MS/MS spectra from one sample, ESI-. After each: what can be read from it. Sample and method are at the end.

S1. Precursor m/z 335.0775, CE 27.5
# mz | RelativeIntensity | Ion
71.014 | 225 | C3H3O2-
81.035 | 141 | C5H5O-
83.014 | 151 | C4H3O2-
97.030 | 91 | C5H5O2-
99.009 | 500 | C4H3O3-
109.030 | 177 | C6H5O2-
111.009 | 133 | C5H3O3-
114.032 | 92 | 
124.017 | 101 | C6H4O3-•
125.025 | 723 | C6H5O3-
127.004 | 192 | C5H3O4-
139.004 | 66 | 
153.020 | 847 | C7H5O4-
167.035 | 95 | C8H7O4-
169.014 | 65 | C7H5O5-
241.051 | 190 | C14H9O4- loss of C2H6O4
259.062 | 108 | C14H11O5- loss of C2H4O3
335.077 | 999 | C16H15O8- precursor
Result: Ion C16H15O8-, likely [M-H]- of C16H16O8; structure open.

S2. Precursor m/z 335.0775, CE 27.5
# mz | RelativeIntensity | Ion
93.035 | 123 | C6H5O-
111.045 | 40 | C6H7O2-
133.030 | 79 | C8H5O2-
134.038 | 48 | 
135.045 | 999 | C8H7O2-
136.048 | 39 | 
137.025 | 51 | C7H5O3-
161.025 | 240 | C9H5O3-
179.035 | 827 | C9H7O4-
180.039 | 40 | 
335.077 | 240 | C16H15O8- precursor
Result: Ion C16H15O8-, likely [M-H]- of C16H16O8; structure open. Class: Cinnamic acids and derivatives.
Candidates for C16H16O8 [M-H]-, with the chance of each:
  30% Dattelic acid, O=C(C=Cc1ccc(O)c(O)c1)OC1CC(C(=O)O)=CC(O)C1O
  10% O=C(C=Cc1ccc(O)c(O)c1)OC12CC(O)C(O)C(C1)OC2=O
  5% 3-Caffeoylquinic acid lactone, O=C(C=Cc1ccc(O)c(O)c1)OC1CC2(O)CC(OC2=O)C1O
  5% 4-o-caffeoylshikimic acid, O=C(C=Cc1ccc(O)c(O)c1)OC1C(O)C=C(C(=O)O)CC1O
  4% O=C(C=Cc1ccc(O)c(O)c1)OC1CC2(O)CC(O)C1OC2=O
  46% none of these

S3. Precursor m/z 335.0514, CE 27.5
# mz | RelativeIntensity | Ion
68.996 | 131 | CF3-
111.025 | 24 | 
197.041 | 25 | 
225.036 | 32 | 
244.034 | 27 | 
245.042 | 44 | 
265.048 | 999 | C14H8F3O2- loss of CHF3
266.052 | 70 | 
335.051 | 390 | C15H9F6O2- precursor
Result: Ion C15H9F6O2-, likely [M-H]- of C15H10F6O2; structure open.
Candidates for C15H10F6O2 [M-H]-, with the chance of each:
  34% Bisphenol AF, Oc1ccc(C(c2ccc(O)cc2)(C(F)(F)F)C(F)(F)F)cc1
  66% none of these

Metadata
Study organism: Scutellaria barbata
MS platform: Q Exactive
Project: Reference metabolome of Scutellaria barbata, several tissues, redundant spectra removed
